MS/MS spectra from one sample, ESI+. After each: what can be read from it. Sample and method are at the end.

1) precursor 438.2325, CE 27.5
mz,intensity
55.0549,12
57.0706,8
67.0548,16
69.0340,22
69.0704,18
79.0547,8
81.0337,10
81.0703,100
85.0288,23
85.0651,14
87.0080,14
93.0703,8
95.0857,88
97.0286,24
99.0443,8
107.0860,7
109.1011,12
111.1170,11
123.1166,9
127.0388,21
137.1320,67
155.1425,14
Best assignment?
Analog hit: Linalyl beta-vicianoside | C=CC(C)(CCC=C(C)C)OC1OC(COC2OCC(O)C(O)C2O)C(O)C(O)C1O | [M+NH4]+ | delta -28.0313 | -C2H4. Formula C19H32O10, [M+NH4]+. The formula is firmer than the structure.
Annotated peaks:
- m/z 137.1320 C10H17+
- m/z 127.0388 C6H7O3+
- m/z 109.1011 C8H13+
- m/z 97.0286 C5H5O2+
- m/z 95.0857 C7H11+
- m/z 93.0703 C7H9+
- m/z 87.0080 C3H3O3+
- m/z 85.0288 C4H5O2+
- m/z 81.0703 C6H9+
- m/z 81.0337 C5H5O+
- m/z 79.0547 C6H7+
- m/z 69.0704 C5H9+
- m/z 69.0340 C4H5O+
- m/z 67.0548 C5H7+
- m/z 57.0706 C4H9+
- m/z 55.0549 C4H7+

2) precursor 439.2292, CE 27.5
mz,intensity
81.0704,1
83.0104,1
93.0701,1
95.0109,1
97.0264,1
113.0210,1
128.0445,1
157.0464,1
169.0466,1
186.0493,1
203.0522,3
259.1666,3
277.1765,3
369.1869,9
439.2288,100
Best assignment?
Ion C21H36NaO8+, likely [M+Na]+ of C21H36O8; structure open. Class: Prenol lipids.
Annotated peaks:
- m/z 439.2288 precursor
- m/z 369.1869 C17H30NaO7+ (C4H6O lost)
- m/z 277.1765 C15H26NaO3+
- m/z 259.1666 C15H24NaO2+
- m/z 203.0522 C6H12NaO6+
- m/z 169.0466 C6H10NaO4+
- m/z 157.0464 C5H10NaO4+
- m/z 113.0210 C3H6NaO3+
- m/z 97.0264 C3H6NaO2+
- m/z 95.0109 C3H4NaO2+
- m/z 93.0701 C7H9+
- m/z 83.0104 C2H4NaO2+
- m/z 81.0704 C6H9+

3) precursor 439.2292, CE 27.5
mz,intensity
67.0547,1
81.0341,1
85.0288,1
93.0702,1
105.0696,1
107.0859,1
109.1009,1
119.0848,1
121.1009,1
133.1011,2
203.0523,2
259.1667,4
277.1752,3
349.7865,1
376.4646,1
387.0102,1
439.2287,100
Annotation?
Ion C21H36NaO8+, likely [M+Na]+ of C21H36O8; structure open.
Annotated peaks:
- m/z 439.2287 precursor
- m/z 259.1667 C15H24NaO2+
- m/z 203.0523 C6H12NaO6+
- m/z 133.1011 C10H13+
- m/z 121.1009 C9H13+
- m/z 119.0848 C9H11+
- m/z 109.1009 C8H13+
- m/z 107.0859 C8H11+
- m/z 105.0696 C8H9+
- m/z 93.0702 C7H9+
- m/z 85.0288 C4H5O2+
- m/z 81.0341 C5H5O+
- m/z 67.0547 C5H7+
Chance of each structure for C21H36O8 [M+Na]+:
- C=CC(C)(O)CC=CC1(C)CCC(C(C)(C)OC2OC(CO)C(O)C(O)C2O)O1: 16%
- CC1(C)OC(C)(C2CC=C(CO)CC2)CCC1OC1OC(CO)C(O)C(O)C1O: 3%
- something else: 81%

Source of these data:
Study organism: Nerium oleander
Instrument: Q Exactive
Title: Reference metabolome of Nerium oleander, several tissues, redundant spectra removed
